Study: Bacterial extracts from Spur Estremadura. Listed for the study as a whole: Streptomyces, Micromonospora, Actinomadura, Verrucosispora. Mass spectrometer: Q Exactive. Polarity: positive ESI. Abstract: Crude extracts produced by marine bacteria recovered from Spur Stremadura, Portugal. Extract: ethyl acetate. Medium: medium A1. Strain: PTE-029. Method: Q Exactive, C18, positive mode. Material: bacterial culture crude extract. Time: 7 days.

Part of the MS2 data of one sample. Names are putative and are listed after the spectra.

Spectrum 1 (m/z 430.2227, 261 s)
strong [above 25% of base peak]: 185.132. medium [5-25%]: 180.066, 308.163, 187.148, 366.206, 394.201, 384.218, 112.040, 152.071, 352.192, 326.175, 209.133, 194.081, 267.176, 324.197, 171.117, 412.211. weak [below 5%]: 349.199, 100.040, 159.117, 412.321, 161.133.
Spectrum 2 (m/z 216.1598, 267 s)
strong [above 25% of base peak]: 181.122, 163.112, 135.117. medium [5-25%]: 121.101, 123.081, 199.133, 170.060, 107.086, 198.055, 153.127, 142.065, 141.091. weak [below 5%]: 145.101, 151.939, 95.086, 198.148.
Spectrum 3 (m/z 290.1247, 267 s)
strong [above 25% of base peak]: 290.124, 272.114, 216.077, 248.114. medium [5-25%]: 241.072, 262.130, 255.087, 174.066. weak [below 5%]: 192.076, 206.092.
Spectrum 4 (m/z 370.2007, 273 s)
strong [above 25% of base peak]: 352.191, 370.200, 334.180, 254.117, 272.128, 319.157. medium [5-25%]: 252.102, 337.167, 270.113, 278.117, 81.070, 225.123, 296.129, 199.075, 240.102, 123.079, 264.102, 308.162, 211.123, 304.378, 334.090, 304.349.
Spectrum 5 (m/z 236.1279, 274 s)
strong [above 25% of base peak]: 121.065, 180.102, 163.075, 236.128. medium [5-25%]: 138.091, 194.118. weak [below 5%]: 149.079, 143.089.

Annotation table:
1 (430.2227): Ion C24H32NO6+, likely [M+H]+ of C24H31NO6; structure open.
Fragment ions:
  100.040 C4H6NO2+
  112.040 C5H6NO2+
  152.071 C8H10NO2+
  159.117 C12H15+
  161.133 C12H17+
  171.117 C13H15+
  180.066 C9H10NO3+
  185.132 C14H17+
  187.148 C14H19+
  194.081 C10H12NO3+
  209.133 C16H17+
  267.176 C19H23O+ (C5H9NO5 lost)
  308.163 C20H22NO2+ (C4H10O4 lost)
  324.197 C21H26NO2+ (C3H6O4 lost)
  326.175 C20H24NO3+ (C4H8O3 lost)
  349.199 C20H29O5+ (C4H3NO lost)
  352.192 C22H26NO3+ (C2H6O3 lost)
  366.206 C23H28NO3+ (CH2O2 + H2O lost)
  384.218 C23H30NO4+ (CH2O2 lost)
  394.201 C24H28NO4+ (2 H2O lost)
  412.211 C24H30NO5+ (H2O lost)
2 (216.1598): Ion C11H22NO3+, likely [M+NH4]+ of C11H18O3; structure open.
Fragment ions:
  107.086 C8H11+ (C3H11NO3 lost)
  121.101 C9H13+ (C2H9NO3 lost)
  123.081 C8H11O+ (C3H11NO2 lost)
  135.117 C10H15+ (CH7NO3 lost)
  141.091 C8H13O2+ (C3H9NO lost)
  153.127 C10H17O+ (CH5NO2 lost)
  163.112 C11H15O+ (2 H2O + NH3 lost)
  181.122 C11H17O2+ (H2O + NH3 lost)
  199.133 C11H19O3+ (NH3 lost)
Chance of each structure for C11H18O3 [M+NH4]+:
  5-(6-oxoheptyl)oxolan-2-one, CC(=O)CCCCCC1CCC(=O)O1 30%
  undecane-2,5,10-trione, CC(=O)CCCCC(=O)CCC(C)=O 12%
  CC(=O)CCCCC1OC(=O)CC1C (in silico) 4%
  not listed 54%
3 (290.1247): The ion is C13H16N5O3+.
Fragment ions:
  174.066 C9H8N3O+ (C4H8N2O2 lost)
  192.076 C9H10N3O2+ (C4H6N2O lost)
  216.077 C11H10N3O2+ (C2H6N2O lost)
  241.072 C12H9N4O2+ (CH7NO lost)
  248.114 C11H14N5O2+ (C2H2O lost)
  255.087 C13H11N4O2+ (H2O + NH3 lost)
  262.130 C12H16N5O2+ (CO lost)
  272.114 C13H14N5O2+ (H2O lost)
  290.124 precursor
4 (370.2007): The ion is C22H28NO4+.
Fragment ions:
  81.070 C6H9+
  199.075 C13H11O2+ (C9H17NO2 lost)
  240.102 C15H14NO2+ (C7H14O2 lost)
  252.102 C16H14NO2+ (C6H14O2 lost)
  254.117 C16H16NO2+ (C6H12O2 lost)
  270.113 C16H16NO3+ (C6H12O lost)
  272.128 C16H18NO3+ (C6H10O lost)
  296.129 C18H18NO3+ (C4H10O lost)
  319.157 C21H21NO2+•
  334.180 C22H24NO2+ (2 H2O lost)
  337.167 C21H23NO3+•
  352.191 C22H26NO3+ (H2O lost)
  370.200 precursor
5 (236.1279): Ion C13H18NO3+, likely [M+H]+ of C13H17NO3; structure open. Class: Phenol esters.
Fragment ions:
  121.065 C8H9O+ (C5H9NO2 lost)
  138.091 C8H12NO+ (C5H6O2 lost)
  163.075 C10H11O2+ (C3H7NO lost)
  180.102 C10H14NO2+ (C3H4O lost)
  194.118 C11H16NO2+ (C2H2O lost)
  236.128 precursor
Chance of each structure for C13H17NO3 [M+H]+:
  CCC(=O)NCCc1ccc(OC(C)=O)cc1 (in silico) 12%
  not listed 88%
